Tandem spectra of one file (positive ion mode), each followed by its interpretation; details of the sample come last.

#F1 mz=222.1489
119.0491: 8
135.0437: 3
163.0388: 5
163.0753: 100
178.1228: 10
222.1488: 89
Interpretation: Ion formula C13H20NO2+; adduct and structure open. RT = 234 s

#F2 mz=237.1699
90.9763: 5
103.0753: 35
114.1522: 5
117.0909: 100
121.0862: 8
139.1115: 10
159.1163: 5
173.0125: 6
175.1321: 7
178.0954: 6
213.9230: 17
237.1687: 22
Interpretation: Likely formula C11H24O5 ([M+H]+, ion C11H25O5+). Likely class: Organooxygen compounds. RT = 236 s

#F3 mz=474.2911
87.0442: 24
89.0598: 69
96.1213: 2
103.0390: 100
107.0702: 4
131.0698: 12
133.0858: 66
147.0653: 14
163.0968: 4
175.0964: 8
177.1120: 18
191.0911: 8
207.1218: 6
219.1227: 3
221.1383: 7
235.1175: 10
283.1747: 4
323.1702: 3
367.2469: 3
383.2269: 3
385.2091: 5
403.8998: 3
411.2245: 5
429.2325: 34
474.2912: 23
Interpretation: Likely formula C20H40O11 ([M+NH4]+, ion C20H44NO11+). RT = 237 s.
Candidates for C20H40O11 [M+NH4]+, with the chance of each: 0.19 CCOC(=O)COCCOCCOCCOCCOCCOCCOCCOCCO (in silico) | 0.81 other

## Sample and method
Mass spectrometer: Q Exactive
Study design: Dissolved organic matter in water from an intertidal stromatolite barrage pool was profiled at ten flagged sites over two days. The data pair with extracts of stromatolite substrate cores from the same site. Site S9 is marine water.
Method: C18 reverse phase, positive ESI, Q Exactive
Run type: blank
Title: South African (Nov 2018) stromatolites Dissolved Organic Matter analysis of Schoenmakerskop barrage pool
